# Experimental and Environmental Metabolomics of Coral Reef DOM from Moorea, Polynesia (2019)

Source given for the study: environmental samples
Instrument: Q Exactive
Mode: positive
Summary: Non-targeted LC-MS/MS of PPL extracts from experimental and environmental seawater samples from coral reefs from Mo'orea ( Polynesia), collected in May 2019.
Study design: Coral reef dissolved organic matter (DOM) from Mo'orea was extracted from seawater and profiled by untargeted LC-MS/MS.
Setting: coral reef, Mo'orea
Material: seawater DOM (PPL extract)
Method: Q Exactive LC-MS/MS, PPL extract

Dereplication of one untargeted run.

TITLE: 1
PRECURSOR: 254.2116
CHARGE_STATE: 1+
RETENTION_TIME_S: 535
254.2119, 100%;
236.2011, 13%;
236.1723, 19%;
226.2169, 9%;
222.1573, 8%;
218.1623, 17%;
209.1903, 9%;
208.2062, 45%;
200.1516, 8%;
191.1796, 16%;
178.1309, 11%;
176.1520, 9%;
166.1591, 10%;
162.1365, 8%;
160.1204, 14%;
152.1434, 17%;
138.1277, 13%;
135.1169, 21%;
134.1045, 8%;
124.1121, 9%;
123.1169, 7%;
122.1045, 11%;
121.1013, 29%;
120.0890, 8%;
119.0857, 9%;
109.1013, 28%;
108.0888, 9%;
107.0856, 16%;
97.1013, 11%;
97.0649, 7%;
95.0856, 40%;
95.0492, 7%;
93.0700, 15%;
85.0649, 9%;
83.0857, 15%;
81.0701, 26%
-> Ion formula C15H28NO2+; adduct and structure open.
Fragment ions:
- 81.0701 C6H9+
- 83.0857 C6H11+
- 85.0649 C5H9O+
- 93.0700 C7H9+
- 95.0492 C6H7O+
- 95.0856 C7H11+
- 97.0649 C6H9O+
- 97.1013 C7H13+
- 107.0856 C8H11+
- 109.1013 C8H13+
- 119.0857 C9H11+
- 123.1169 C9H15+
- 124.1121 C8H14N+
- 135.1169 C10H15+
- 138.1277 C9H16N+
- 152.1434 C10H18N+
- 166.1591 C11H20N+
- 191.1796 C14H23+
- 208.2062 C14H26N+
- 209.1903 C14H25O+
- 226.2169 C14H28NO+
- 236.2011 C15H26NO+
- 254.2119 C15H28NO2+ precursor

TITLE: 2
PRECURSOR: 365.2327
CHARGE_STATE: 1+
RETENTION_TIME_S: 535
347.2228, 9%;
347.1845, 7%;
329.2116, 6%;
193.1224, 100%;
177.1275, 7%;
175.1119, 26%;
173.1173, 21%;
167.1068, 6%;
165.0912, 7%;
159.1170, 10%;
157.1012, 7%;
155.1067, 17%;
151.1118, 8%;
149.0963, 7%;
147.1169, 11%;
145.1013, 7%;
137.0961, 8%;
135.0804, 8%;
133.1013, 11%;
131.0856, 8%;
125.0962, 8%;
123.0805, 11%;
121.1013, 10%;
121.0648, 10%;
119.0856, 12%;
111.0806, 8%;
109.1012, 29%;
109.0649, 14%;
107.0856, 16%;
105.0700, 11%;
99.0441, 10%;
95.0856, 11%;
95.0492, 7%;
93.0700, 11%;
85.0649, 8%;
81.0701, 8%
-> Ion C21H33O5+, likely [M+H]+ of C21H32O5; structure open.
Ranked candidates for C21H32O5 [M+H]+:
- Pteridic acid A, CCC1C=CC2(OC1C)OC(C(C)C=CC=CC(=O)O)C(C)C(O)C2C: 10%
- CC1CC2CC3(C)OC3C3(C)OOC(C)(C)C3=CCC3(C)CCC1(O2)O3: 4%
- none of these: 86%
Fragment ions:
- 81.0701 C6H9+
- 85.0649 C5H9O+
- 93.0700 C7H9+
- 95.0492 C6H7O+
- 95.0856 C7H11+
- 99.0441 C5H7O2+
- 105.0700 C8H9+
- 107.0856 C8H11+
- 109.0649 C7H9O+
- 109.1012 C8H13+
- 111.0806 C7H11O+
- 119.0856 C9H11+
- 121.0648 C8H9O+
- 125.0962 C8H13O+
- 131.0856 C10H11+
- 137.0961 C9H13O+
- 147.1169 C11H15+
- 151.1118 C10H15O+
- 155.1067 C9H15O2+
- 157.1012 C12H13+
- 159.1170 C12H15+
- 165.0912 C10H13O2+
- 167.1068 C10H15O2+
- 173.1173 C9H17O3+
- 175.1119 C12H15O+
- 177.1275 C12H17O+
- 193.1224 C12H17O2+
- 329.2116 C21H29O3+
- 347.2228 C21H31O4+

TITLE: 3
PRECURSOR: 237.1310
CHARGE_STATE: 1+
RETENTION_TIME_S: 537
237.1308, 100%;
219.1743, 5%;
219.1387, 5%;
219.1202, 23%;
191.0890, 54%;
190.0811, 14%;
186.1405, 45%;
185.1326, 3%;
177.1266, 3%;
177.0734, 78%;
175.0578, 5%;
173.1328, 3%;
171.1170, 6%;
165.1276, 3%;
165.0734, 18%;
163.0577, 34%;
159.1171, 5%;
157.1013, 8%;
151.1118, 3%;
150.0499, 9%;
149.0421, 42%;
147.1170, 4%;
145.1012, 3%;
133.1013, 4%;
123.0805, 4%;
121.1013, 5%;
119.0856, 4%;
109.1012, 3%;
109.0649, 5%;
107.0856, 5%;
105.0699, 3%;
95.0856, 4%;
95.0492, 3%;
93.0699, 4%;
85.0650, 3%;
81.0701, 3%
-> Ion formula C14H21OS+; adduct and structure open.
Fragment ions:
- 81.0701 C6H9+
- 93.0699 C7H9+
- 95.0492 C6H7O+
- 95.0856 C7H11+
- 105.0699 C8H9+
- 107.0856 C8H11+
- 109.0649 C7H9O+
- 119.0856 C9H11+
- 147.1170 C11H15+
- 149.0421 C9H9S+
- 150.0499 C9H10S+•
- 157.1013 C12H13+
- 159.1171 C12H15+
- 163.0577 C10H11S+
- 165.0734 C10H13S+
- 171.1170 C13H15+
- 175.0578 C11H11S+
- 177.0734 C11H13S+
- 177.1266 C12H17O+
- 185.1326 C14H17+
- 186.1405 C14H18+•
- 190.0811 C12H14S+•
- 191.0890 C12H15S+
- 219.1202 C14H19S+
- 237.1308 C14H21OS+ precursor

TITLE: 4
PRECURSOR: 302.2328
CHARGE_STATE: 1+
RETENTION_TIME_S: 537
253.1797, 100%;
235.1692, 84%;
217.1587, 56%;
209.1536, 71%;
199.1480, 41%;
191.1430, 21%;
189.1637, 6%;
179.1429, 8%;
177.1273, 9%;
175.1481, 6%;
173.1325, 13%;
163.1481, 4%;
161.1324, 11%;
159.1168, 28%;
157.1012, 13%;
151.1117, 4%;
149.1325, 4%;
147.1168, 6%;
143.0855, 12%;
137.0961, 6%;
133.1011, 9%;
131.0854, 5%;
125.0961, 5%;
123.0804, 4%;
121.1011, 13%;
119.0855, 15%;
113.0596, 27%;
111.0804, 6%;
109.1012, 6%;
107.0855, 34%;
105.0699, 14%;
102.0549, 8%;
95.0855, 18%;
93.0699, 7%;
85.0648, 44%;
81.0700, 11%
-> Ion formula C16H32NO4+; adduct and structure open.
Fragment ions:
- 81.0700 C6H9+
- 85.0648 C5H9O+
- 93.0699 C7H9+
- 95.0855 C7H11+
- 105.0699 C8H9+
- 107.0855 C8H11+
- 109.1012 C8H13+
- 111.0804 C7H11O+
- 113.0596 C6H9O2+
- 119.0855 C9H11+
- 125.0961 C8H13O+
- 131.0854 C10H11+
- 137.0961 C9H13O+
- 143.0855 C11H11+
- 147.1168 C11H15+
- 149.1325 C11H17+
- 157.1012 C12H13+
- 159.1168 C12H15+
- 161.1324 C12H17+
- 173.1325 C13H17+
- 175.1481 C13H19+
- 189.1637 C14H21+
- 191.1430 C13H19O+
- 199.1480 C15H19+
- 209.1536 C13H21O2+
- 217.1587 C15H21O+
- 235.1692 C15H23O2+
- 253.1797 C15H25O3+

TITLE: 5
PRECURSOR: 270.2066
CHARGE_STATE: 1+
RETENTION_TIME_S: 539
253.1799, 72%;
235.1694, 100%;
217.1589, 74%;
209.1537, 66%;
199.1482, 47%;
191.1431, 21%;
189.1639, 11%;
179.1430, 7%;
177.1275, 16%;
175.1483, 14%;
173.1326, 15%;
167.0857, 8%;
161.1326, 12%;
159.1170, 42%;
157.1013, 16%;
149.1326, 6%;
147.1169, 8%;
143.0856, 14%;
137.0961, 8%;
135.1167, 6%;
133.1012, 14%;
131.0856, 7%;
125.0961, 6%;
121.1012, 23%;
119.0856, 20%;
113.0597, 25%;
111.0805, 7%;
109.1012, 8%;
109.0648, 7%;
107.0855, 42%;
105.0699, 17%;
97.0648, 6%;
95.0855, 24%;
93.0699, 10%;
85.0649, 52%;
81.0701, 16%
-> Ion C15H28NO3+, likely [M+NH4]+ of C15H24O3; structure open.
Fragment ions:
- 81.0701 C6H9+
- 85.0649 C5H9O+
- 93.0699 C7H9+
- 95.0855 C7H11+
- 97.0648 C6H9O+
- 105.0699 C8H9+
- 107.0855 C8H11+
- 109.0648 C7H9O+
- 109.1012 C8H13+
- 111.0805 C7H11O+
- 113.0597 C6H9O2+
- 119.0856 C9H11+
- 125.0961 C8H13O+
- 131.0856 C10H11+
- 135.1167 C10H15+
- 137.0961 C9H13O+
- 143.0856 C11H11+
- 147.1169 C11H15+
- 149.1326 C11H17+
- 157.1013 C12H13+
- 159.1170 C12H15+
- 161.1326 C12H17+
- 173.1326 C13H17+
- 175.1483 C13H19+
- 177.1275 C12H17O+
- 179.1430 C12H19O+
- 189.1639 C14H21+
- 191.1431 C13H19O+
- 199.1482 C15H19+
- 209.1537 C13H21O2+
- 217.1589 C15H21O+
- 235.1694 C15H23O2+
- 253.1799 C15H25O3+

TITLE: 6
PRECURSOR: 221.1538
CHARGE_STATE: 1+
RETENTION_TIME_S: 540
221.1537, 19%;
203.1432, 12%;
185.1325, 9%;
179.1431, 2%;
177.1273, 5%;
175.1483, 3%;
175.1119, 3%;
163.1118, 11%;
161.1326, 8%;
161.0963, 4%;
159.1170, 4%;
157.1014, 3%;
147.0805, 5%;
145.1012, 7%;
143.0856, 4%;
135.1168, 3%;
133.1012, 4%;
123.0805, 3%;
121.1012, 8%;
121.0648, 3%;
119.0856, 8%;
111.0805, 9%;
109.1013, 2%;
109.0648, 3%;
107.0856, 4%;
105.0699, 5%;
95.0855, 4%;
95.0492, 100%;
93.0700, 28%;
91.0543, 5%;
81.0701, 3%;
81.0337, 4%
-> Ion formula C14H21O2+; adduct and structure open.
Fragment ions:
- 81.0337 C5H5O+
- 91.0543 C7H7+
- 93.0700 C7H9+
- 95.0492 C6H7O+
- 105.0699 C8H9+
- 107.0856 C8H11+
- 111.0805 C7H11O+
- 119.0856 C9H11+
- 147.0805 C10H11O+
- 159.1170 C12H15+
- 161.0963 C11H13O+
- 161.1326 C12H17+
- 163.1118 C11H15O+
- 177.1273 C12H17O+
- 185.1325 C14H17+
- 203.1432 C14H19O+
- 221.1537 C14H21O2+ precursor

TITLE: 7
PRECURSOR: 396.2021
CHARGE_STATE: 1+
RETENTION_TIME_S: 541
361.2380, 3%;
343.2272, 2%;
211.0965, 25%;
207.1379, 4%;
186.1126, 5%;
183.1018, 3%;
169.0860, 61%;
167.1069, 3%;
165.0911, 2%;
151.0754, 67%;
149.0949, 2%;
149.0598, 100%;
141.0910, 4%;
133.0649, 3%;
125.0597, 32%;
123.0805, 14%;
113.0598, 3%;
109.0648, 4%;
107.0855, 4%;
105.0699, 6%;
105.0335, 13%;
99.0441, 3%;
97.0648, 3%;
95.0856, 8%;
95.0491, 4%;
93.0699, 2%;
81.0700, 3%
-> Ion C20H30NO7+, likely [M+NH4]+ of C20H26O7; structure open.
Fragment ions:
- 95.0856 C7H11+
- 105.0335 C7H5O+
- 105.0699 C8H9+
- 107.0855 C8H11+
- 109.0648 C7H9O+
- 125.0597 C7H9O2+
- 149.0598 C9H9O2+
- 151.0754 C9H11O2+
- 169.0860 C9H13O3+
- 186.1126 C9H16NO3+
- 211.0965 C11H15O4+

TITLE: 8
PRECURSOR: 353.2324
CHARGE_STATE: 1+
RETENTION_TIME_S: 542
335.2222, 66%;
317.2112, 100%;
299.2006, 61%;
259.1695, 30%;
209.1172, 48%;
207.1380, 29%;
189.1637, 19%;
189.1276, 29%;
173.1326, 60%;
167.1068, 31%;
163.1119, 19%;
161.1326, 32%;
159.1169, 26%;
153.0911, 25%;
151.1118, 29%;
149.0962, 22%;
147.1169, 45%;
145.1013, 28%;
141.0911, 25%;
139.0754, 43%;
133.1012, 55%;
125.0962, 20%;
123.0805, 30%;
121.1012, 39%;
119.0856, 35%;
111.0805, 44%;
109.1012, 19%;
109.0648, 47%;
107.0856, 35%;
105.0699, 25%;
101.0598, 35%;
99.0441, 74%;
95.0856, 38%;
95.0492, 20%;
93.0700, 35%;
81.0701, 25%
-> Ion formula C20H33O5+; adduct and structure open.
Fragment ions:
- 81.0701 C6H9+
- 93.0700 C7H9+
- 95.0492 C6H7O+
- 95.0856 C7H11+
- 99.0441 C5H7O2+
- 101.0598 C5H9O2+
- 105.0699 C8H9+
- 107.0856 C8H11+
- 109.0648 C7H9O+
- 109.1012 C8H13+
- 111.0805 C7H11O+
- 119.0856 C9H11+
- 125.0962 C8H13O+
- 139.0754 C8H11O2+
- 141.0911 C8H13O2+
- 147.1169 C11H15+
- 151.1118 C10H15O+
- 153.0911 C9H13O2+
- 159.1169 C12H15+
- 161.1326 C12H17+
- 163.1119 C11H15O+
- 167.1068 C10H15O2+
- 173.1326 C13H17+
- 189.1276 C13H17O+
- 189.1637 C14H21+
- 207.1380 C13H19O2+
- 209.1172 C12H17O3+
- 259.1695 C17H23O2+
- 299.2006 C20H27O2+
- 317.2112 C20H29O3+
- 335.2222 C20H31O4+

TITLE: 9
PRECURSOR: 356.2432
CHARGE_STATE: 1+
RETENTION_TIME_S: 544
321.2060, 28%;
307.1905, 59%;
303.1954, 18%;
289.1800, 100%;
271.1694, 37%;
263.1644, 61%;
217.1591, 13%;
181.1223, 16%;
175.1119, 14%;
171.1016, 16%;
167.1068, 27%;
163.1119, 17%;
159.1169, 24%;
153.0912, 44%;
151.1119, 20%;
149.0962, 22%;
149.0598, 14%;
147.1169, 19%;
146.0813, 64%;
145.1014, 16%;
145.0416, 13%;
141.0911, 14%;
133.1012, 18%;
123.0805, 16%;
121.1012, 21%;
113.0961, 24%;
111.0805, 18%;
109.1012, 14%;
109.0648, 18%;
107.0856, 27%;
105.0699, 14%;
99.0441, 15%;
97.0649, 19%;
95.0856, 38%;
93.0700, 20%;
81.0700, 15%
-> Ion formula C19H34NO5+; adduct and structure open.
Fragment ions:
- 81.0700 C6H9+
- 93.0700 C7H9+
- 95.0856 C7H11+
- 97.0649 C6H9O+
- 99.0441 C5H7O2+
- 105.0699 C8H9+
- 107.0856 C8H11+
- 109.0648 C7H9O+
- 109.1012 C8H13+
- 111.0805 C7H11O+
- 113.0961 C7H13O+
- 141.0911 C8H13O2+
- 147.1169 C11H15+
- 149.0598 C9H9O2+
- 151.1119 C10H15O+
- 153.0912 C9H13O2+
- 159.1169 C12H15+
- 163.1119 C11H15O+
- 167.1068 C10H15O2+
- 171.1016 C9H15O3+
- 175.1119 C12H15O+
- 181.1223 C11H17O2+
- 263.1644 C16H23O3+
- 271.1694 C18H23O2+
- 289.1800 C18H25O3+
- 303.1954 C19H27O3+
- 307.1905 C18H27O4+
- 321.2060 C19H29O4+

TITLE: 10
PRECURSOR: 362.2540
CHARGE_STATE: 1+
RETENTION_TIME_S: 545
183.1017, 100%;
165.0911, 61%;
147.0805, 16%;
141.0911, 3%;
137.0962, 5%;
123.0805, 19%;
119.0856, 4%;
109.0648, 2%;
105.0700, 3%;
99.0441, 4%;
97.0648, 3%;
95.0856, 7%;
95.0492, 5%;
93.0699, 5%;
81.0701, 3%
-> Ion C18H36NO6+, likely [M+NH4]+ of C18H32O6; structure open.
Fragment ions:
- 93.0699 C7H9+
- 95.0492 C6H7O+
- 95.0856 C7H11+
- 137.0962 C9H13O+
- 147.0805 C10H11O+
- 165.0911 C10H13O2+
- 183.1017 C10H15O3+

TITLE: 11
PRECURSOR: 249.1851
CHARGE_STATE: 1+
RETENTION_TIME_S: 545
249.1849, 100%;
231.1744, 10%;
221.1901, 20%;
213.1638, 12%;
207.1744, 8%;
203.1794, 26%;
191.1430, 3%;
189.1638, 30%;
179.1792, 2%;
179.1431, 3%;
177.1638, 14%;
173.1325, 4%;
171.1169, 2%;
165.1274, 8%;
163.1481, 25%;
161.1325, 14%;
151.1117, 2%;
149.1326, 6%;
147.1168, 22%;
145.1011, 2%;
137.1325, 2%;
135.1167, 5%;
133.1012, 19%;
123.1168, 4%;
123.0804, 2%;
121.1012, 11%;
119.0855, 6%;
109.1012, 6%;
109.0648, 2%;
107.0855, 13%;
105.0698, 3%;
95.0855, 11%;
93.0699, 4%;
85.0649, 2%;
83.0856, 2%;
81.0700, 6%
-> Ion formula C16H25O2+; adduct and structure open.
Fragment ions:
- 81.0700 C6H9+
- 83.0856 C6H11+
- 85.0649 C5H9O+
- 93.0699 C7H9+
- 95.0855 C7H11+
- 105.0698 C8H9+
- 107.0855 C8H11+
- 109.0648 C7H9O+
- 109.1012 C8H13+
- 119.0855 C9H11+
- 123.1168 C9H15+
- 135.1167 C10H15+
- 137.1325 C10H17+
- 147.1168 C11H15+
- 149.1326 C11H17+
- 151.1117 C10H15O+
- 161.1325 C12H17+
- 163.1481 C12H19+
- 165.1274 C11H17O+
- 171.1169 C13H15+
- 173.1325 C13H17+
- 177.1638 C13H21+
- 179.1431 C12H19O+
- 179.1792 C13H23+
- 189.1638 C14H21+
- 191.1430 C13H19O+
- 203.1794 C15H23+
- 207.1744 C14H23O+
- 213.1638 C16H21+
- 221.1901 C15H25O+
- 231.1744 C16H23O+
- 249.1849 C16H25O2+ precursor

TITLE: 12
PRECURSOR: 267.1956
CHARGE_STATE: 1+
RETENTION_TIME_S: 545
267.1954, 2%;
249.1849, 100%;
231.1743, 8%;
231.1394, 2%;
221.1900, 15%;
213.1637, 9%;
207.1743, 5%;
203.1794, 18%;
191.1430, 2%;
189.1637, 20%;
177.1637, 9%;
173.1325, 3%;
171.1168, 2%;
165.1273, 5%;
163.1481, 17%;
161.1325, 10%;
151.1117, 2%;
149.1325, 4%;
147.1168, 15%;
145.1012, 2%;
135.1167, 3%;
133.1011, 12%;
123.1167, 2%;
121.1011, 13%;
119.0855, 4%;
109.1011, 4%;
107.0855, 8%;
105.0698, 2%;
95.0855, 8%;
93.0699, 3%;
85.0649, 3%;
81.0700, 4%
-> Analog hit: 12,15-dihydroxy-7-methyl-8-oxabicyclo[11.3.0]hexadeca-2,10-dien-9-one | CC1CCCC=CC2CC(O)CC2C(O)C=CC(=O)O1 | [M+H-H2O]+ | delta +4.0313 | +H4. (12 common, 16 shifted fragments) That gives C16H27O3+. The scaffold is a hypothesis.
Fragment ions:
- 81.0700 C6H9+
- 93.0699 C7H9+
- 95.0855 C7H11+
- 105.0698 C8H9+
- 107.0855 C8H11+
- 109.1011 C8H13+
- 119.0855 C9H11+
- 123.1167 C9H15+
- 135.1167 C10H15+
- 147.1168 C11H15+
- 149.1325 C11H17+
- 151.1117 C10H15O+
- 161.1325 C12H17+
- 163.1481 C12H19+
- 171.1168 C13H15+
- 173.1325 C13H17+
- 177.1637 C13H21+
- 189.1637 C14H21+
- 203.1794 C15H23+
- 207.1743 C14H23O+
- 213.1637 C16H21+
- 221.1900 C15H25O+
- 231.1743 C16H23O+
- 249.1849 C16H25O2+
- 267.1954 C16H27O3+ precursor

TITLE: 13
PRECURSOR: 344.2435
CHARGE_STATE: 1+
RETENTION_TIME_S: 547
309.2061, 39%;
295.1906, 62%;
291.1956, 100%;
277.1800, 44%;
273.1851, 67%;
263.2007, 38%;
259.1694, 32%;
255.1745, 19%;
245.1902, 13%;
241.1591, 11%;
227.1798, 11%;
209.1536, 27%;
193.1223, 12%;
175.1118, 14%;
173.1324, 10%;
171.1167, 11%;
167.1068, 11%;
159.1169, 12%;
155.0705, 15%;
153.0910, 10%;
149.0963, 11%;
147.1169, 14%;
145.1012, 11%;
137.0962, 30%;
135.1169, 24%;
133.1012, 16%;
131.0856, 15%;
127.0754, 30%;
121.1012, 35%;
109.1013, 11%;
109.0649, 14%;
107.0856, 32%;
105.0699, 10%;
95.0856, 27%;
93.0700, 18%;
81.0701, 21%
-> Ion C18H34NO5+, likely [M+NH4]+ of C18H30O5; structure open.
Fragment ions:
- 81.0701 C6H9+
- 93.0700 C7H9+
- 95.0856 C7H11+
- 105.0699 C8H9+
- 107.0856 C8H11+
- 109.0649 C7H9O+
- 109.1013 C8H13+
- 127.0754 C7H11O2+
- 131.0856 C10H11+
- 135.1169 C10H15+
- 137.0962 C9H13O+
- 147.1169 C11H15+
- 153.0910 C9H13O2+
- 155.0705 C8H11O3+
- 159.1169 C12H15+
- 167.1068 C10H15O2+
- 171.1167 C13H15+
- 173.1324 C13H17+
- 175.1118 C12H15O+
- 209.1536 C13H21O2+
- 227.1798 C17H23+
- 241.1591 C17H21O+
- 245.1902 C17H25O+
- 255.1745 C18H23O+
- 259.1694 C17H23O2+
- 263.2007 C17H27O2+
- 273.1851 C18H25O2+
- 277.1800 C17H25O3+
- 291.1956 C18H27O3+
- 295.1906 C17H27O4+
- 309.2061 C18H29O4+

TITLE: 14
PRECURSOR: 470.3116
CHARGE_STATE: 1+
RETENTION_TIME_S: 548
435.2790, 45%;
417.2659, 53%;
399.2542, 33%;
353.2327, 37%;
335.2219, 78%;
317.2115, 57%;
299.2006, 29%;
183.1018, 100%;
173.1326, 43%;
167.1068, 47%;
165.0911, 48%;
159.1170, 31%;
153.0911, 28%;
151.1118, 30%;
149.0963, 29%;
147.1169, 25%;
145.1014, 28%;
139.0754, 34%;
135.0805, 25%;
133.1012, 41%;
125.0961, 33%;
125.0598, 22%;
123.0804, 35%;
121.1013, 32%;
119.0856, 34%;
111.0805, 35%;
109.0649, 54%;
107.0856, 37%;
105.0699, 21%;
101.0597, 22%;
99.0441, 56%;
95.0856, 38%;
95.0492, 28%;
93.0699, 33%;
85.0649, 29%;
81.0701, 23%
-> Ion C25H44NO7+, likely [M+NH4]+ of C25H40O7; structure open.
Fragment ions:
- 81.0701 C6H9+
- 85.0649 C5H9O+
- 93.0699 C7H9+
- 95.0492 C6H7O+
- 95.0856 C7H11+
- 99.0441 C5H7O2+
- 101.0597 C5H9O2+
- 105.0699 C8H9+
- 107.0856 C8H11+
- 109.0649 C7H9O+
- 111.0805 C7H11O+
- 119.0856 C9H11+
- 125.0598 C7H9O2+
- 125.0961 C8H13O+
- 139.0754 C8H11O2+
- 147.1169 C11H15+
- 151.1118 C10H15O+
- 153.0911 C9H13O2+
- 159.1170 C12H15+
- 165.0911 C10H13O2+
- 167.1068 C10H15O2+
- 173.1326 C13H17+
- 183.1018 C10H15O3+
- 335.2219 C20H31O4+
- 353.2327 C20H33O5+
- 399.2542 C25H35O4+

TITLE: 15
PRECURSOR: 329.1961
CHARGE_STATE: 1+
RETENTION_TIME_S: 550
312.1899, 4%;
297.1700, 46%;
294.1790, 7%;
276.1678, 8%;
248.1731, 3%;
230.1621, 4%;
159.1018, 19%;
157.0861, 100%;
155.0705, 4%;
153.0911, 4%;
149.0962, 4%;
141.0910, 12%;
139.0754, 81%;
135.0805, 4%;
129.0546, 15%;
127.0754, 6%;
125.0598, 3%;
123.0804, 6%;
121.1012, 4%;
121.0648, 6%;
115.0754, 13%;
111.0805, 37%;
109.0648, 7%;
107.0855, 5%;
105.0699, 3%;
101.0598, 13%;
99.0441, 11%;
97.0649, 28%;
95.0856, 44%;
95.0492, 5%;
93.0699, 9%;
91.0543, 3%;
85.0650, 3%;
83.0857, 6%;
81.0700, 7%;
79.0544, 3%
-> Ion formula C17H29O6+; adduct and structure open.
Fragment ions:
- 81.0700 C6H9+
- 83.0857 C6H11+
- 93.0699 C7H9+
- 95.0492 C6H7O+
- 95.0856 C7H11+
- 97.0649 C6H9O+
- 99.0441 C5H7O2+
- 101.0598 C5H9O2+
- 107.0855 C8H11+
- 109.0648 C7H9O+
- 111.0805 C7H11O+
- 115.0754 C6H11O2+
- 121.0648 C8H9O+
- 127.0754 C7H11O2+
- 129.0546 C6H9O3+
- 139.0754 C8H11O2+
- 141.0910 C8H13O2+
- 157.0861 C8H13O3+
- 159.1018 C8H15O3+
- 297.1700 C16H25O5+

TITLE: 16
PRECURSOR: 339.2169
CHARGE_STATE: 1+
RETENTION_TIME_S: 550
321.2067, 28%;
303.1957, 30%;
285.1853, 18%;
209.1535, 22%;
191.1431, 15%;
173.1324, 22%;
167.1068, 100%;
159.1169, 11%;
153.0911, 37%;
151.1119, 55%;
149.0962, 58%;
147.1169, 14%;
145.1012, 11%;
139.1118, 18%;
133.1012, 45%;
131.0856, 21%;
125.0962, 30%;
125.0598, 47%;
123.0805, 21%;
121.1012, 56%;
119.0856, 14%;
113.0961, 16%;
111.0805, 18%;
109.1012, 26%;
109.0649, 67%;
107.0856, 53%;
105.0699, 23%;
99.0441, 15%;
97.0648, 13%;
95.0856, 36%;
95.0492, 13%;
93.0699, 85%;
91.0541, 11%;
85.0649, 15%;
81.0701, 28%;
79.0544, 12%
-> Ion C19H31O5+, likely [M+H]+ of C19H30O5; structure open.
Fragment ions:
- 79.0544 C6H7+
- 81.0701 C6H9+
- 85.0649 C5H9O+
- 91.0541 C7H7+
- 93.0699 C7H9+
- 95.0492 C6H7O+
- 95.0856 C7H11+
- 97.0648 C6H9O+
- 99.0441 C5H7O2+
- 105.0699 C8H9+
- 107.0856 C8H11+
- 109.0649 C7H9O+
- 109.1012 C8H13+
- 111.0805 C7H11O+
- 113.0961 C7H13O+
- 119.0856 C9H11+
- 125.0598 C7H9O2+
- 125.0962 C8H13O+
- 131.0856 C10H11+
- 139.1118 C9H15O+
- 147.1169 C11H15+
- 151.1119 C10H15O+
- 153.0911 C9H13O2+
- 159.1169 C12H15+
- 167.1068 C10H15O2+
- 173.1324 C13H17+
- 191.1431 C13H19O+
- 209.1535 C13H21O2+
- 285.1853 C19H25O2+
- 303.1957 C19H27O3+
- 321.2067 C19H29O4+

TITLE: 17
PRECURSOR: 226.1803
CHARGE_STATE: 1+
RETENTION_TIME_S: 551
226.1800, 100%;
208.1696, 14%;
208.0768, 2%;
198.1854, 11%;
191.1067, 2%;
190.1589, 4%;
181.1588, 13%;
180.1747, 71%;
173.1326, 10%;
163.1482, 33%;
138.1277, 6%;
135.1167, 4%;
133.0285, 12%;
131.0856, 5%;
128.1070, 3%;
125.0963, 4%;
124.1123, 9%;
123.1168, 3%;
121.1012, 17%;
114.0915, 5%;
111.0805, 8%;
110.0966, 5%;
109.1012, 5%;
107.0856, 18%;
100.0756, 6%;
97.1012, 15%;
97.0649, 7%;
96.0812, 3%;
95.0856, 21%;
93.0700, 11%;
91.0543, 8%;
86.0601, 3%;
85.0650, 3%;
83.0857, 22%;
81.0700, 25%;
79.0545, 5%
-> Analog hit: Brassylic acid | O=C(O)CCCCCCCCCCCC(=O)O | [M+H-H2O]+ | delta -0.9840 | +HN -O. (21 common, 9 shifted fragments) That gives C13H24NO2+. Reads as O replaced by NH (such as acid to amide). The scaffold is a hypothesis.
Fragment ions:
- 79.0545 C6H7+
- 81.0700 C6H9+
- 83.0857 C6H11+
- 85.0650 C5H9O+
- 91.0543 C7H7+
- 93.0700 C7H9+
- 95.0856 C7H11+
- 96.0812 C6H10N+
- 97.0649 C6H9O+
- 97.1012 C7H13+
- 100.0756 C5H10NO+
- 107.0856 C8H11+
- 109.1012 C8H13+
- 110.0966 C7H12N+
- 111.0805 C7H11O+
- 114.0915 C6H12NO+
- 123.1168 C9H15+
- 124.1123 C8H14N+
- 125.0963 C8H13O+
- 128.1070 C7H14NO+
- 131.0856 C10H11+
- 135.1167 C10H15+
- 138.1277 C9H16N+
- 163.1482 C12H19+
- 173.1326 C13H17+
- 180.1747 C12H22N+
- 181.1588 C12H21O+
- 190.1589 C13H20N+
- 208.1696 C13H22NO+
- 226.1800 C13H24NO2+ precursor

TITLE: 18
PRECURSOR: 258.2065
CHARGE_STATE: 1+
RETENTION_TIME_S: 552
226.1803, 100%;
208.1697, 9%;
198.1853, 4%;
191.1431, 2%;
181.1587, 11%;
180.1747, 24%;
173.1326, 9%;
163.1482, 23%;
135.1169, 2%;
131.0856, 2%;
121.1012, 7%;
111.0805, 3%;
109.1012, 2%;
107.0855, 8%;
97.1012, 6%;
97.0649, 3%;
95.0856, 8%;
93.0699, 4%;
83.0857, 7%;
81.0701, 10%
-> Ion formula C14H28NO3+; adduct and structure open.
Fragment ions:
- 81.0701 C6H9+
- 83.0857 C6H11+
- 93.0699 C7H9+
- 95.0856 C7H11+
- 97.1012 C7H13+
- 107.0855 C8H11+
- 163.1482 C12H19+
- 173.1326 C13H17+
- 180.1747 C12H22N+
- 181.1587 C12H21O+
- 198.1853 C12H24NO+
- 208.1697 C13H22NO+
- 226.1803 C13H24NO2+
